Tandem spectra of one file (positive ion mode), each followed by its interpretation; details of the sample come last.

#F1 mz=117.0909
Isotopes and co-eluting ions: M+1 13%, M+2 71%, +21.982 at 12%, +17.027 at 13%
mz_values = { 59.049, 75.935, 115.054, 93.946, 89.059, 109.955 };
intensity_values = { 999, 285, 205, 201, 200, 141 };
ion = ["C3H7O+ (loss of C3H6O)", "", "", "", "C4H9O2+ (loss of C2H4)", ""]
ID: The ion is C6H13O2+. Retention time: 12.2 min. Collision energy 40.

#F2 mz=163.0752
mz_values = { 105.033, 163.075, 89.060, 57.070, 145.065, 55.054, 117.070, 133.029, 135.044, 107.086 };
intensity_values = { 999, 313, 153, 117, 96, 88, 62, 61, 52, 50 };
ion = ["C7H5O+ (loss of C3H6O)", "C10H11O2+ precursor", "", "", "C10H9O+ (loss of H2O)", "C4H7+", "C9H9+ (loss of CH2O2)", "C8H5O2+ (loss of C2H6)", "C8H7O2+ (loss of C2H4)", "C8H11+ (loss of C2O2)"]
ID: The ion is C10H11O2+. Retention time: 12.2 min. Collision energy 40.
Ranked candidates for C10H10O2 [M+H]+: Benzoylacetone, CC(=O)CC(=O)c1ccccc1 0.28 | Allyl benzoate, C=CCOC(=O)c1ccccc1 0.10 | other 0.62

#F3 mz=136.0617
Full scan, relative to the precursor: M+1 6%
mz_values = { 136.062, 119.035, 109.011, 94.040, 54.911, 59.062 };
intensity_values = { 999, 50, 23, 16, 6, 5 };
ion = ["C5H6N5+ precursor", "C5H3N4+ (loss of NH3)", "", "C4H4N3+ (loss of CH2N2)", "", ""]
ID: The ion is C5H6N5+. Likely class: Imidazopyrimidines. Retention time: 12.2 min. Collision energy 40.

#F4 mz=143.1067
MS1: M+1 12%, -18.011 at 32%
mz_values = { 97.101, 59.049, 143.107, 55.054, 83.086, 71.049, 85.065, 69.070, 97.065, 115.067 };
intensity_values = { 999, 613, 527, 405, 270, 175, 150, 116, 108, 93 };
ion = ["C7H13+ (loss of CH2O2)", "C3H7O+ (loss of C5H8O)", "C8H15O2+ precursor", "C4H7+ (loss of C4H8O2)", "C6H11+ (loss of C2H4O2)", "C4H7O+ (loss of C4H8O)", "C5H9O+ (loss of C3H6O)", "C5H9+ (loss of C3H6O2)", "C6H9O+ (loss of C2H6O)", ""]
ID: C8H15O2+; most likely C8H14O2 as [M+H]+. No structure assigned. Retention time: 12.2 min. Collision energy 40.

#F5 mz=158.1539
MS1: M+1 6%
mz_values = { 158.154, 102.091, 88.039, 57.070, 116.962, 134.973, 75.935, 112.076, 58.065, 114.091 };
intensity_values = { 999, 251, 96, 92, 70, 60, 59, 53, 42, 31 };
ion = ["C9H20NO+ precursor", "C5H12NO+ (loss of C4H8)", "", "C4H9+", "", "", "", "", "C3H8N+", "C6H12NO+ (loss of C3H8)"]
ID: The ion is C9H20NO+. Retention time: 12.2 min. Collision energy 40.

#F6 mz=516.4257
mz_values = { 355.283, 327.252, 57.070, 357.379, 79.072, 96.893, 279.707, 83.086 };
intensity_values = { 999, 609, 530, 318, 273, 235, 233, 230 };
ion = ["C21H39O4+", "C19H35O4+", "C4H9+", "", "", "", "", "C6H11+"]
ID: C29H58NO6+; most likely C29H54O6 as [M+NH4]+. No structure assigned. Likely class: Glycerolipids. Retention time: 12.2 min. Collision energy 40.

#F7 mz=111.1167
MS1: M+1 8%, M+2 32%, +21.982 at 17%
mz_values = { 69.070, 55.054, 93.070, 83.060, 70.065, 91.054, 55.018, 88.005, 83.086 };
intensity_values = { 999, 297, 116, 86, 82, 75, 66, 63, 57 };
ion = ["C5H9+ (loss of C3H6)", "C4H7+ (loss of C4H8)", "", "", "", "", "", "", "C6H11+ (loss of C2H4)"]
ID: The ion is C8H15+. Retention time: 12.2 min. Collision energy 40.

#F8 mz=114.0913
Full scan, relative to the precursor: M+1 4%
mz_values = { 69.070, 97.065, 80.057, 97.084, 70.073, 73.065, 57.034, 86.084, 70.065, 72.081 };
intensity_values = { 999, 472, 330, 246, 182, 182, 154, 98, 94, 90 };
ion = ["C5H9+ (loss of CH3NO)", "C6H9O+ (loss of NH3)", "", "", "", "C4H9O+ (loss of C2H3N)", "C3H5O+ (loss of C3H7N)", "", "C4H8N+ (loss of C2H4O)", "C4H10N+ (loss of C2H2O)"]
ID: The ion is C6H12NO+. Retention time: 12.2 min. Collision energy 40.

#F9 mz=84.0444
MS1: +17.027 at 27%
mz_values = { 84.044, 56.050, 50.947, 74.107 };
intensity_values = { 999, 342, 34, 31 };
ion = ["C4H6NO+ precursor", "C3H6N+ (loss of CO)", "", ""]
ID: The ion is C4H6NO+. May be an in-source fragment. Retention time: 12.2 min. Collision energy 40.

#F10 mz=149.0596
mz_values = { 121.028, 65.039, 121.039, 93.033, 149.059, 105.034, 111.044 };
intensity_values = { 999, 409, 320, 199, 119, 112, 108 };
ion = ["C7H5O2+ (loss of C2H4)", "C5H5+ (loss of C4H4O2)", "", "C6H5O+ (loss of C3H4O)", "C9H9O2+ precursor", "C7H5O+ (loss of C2H4O)", "C6H7O2+ (loss of C3H2)"]
ID: The ion is C9H9O2+. Retention time: 12.2 min. Collision energy 40.
Ranked candidates for C9H10O3 [M+H-H2O]+: Ethyl salicylate, CCOC(=O)c1ccccc1O 0.20 | 2-Ethoxybenzoic acid, CCOc1ccccc1C(=O)O 0.03 | other 0.77

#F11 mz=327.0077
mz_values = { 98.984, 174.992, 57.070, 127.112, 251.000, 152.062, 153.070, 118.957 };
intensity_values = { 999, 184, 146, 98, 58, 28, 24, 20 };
ion = ["", "", "C4H9+", "C8H15O+", "", "", "", ""]
ID: The ion is C9H19Cl3O4P+. Likely class: Organic phosphoric acids and derivatives. Retention time: 12.2 min. Collision energy 40.
Ranked candidates for C9H18Cl3O4P [M+H]+: Tris(1-chloro-2-propyl)phosphate, CC(CCl)OP(=O)(OC(C)CCl)OC(C)CCl 0.28 | bis(1-chloropropan-2-yl) 2-chloropropyl phosphate, CC(Cl)COP(=O)(OC(C)CCl)OC(C)CCl 0.05 | Tris(2-chloropropyl) phosphate, CC(Cl)COP(=O)(OCC(C)Cl)OCC(C)Cl 0.04 | other 0.63

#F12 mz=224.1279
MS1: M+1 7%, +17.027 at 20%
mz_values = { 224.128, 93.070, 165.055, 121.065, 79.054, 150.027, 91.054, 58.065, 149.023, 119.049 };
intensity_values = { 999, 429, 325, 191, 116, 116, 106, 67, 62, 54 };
ion = ["C12H18NO3+ precursor", "C7H9+", "C9H9O3+ (loss of C3H9N)", "C8H9O+", "C6H7+", "", "C7H7+", "C3H8N+", "", "C8H7O+"]
ID: The ion is C12H18NO3+. Retention time: 12.3 min. Collision energy 40.
Ranked candidates for C12H18NO3 [M]+: tyrosine betaine, C[N+](C)(C)C(Cc1ccc(O)cc1)C(=O)O 0.10 | C[N+](C)(C)CC(OC(=O)O)c1ccccc1 (in silico) 0.05 | other 0.85

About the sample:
Instrument: Thermo Q Exactive HF-X Orbitrap
Run type: pooled QC
Method: data-dependent MS/MS, positive mode
This injection: chromatography: HILIC; SeQuant ZIC- pHILIC (150 x 2.1mm,5um); material: Brain
Project: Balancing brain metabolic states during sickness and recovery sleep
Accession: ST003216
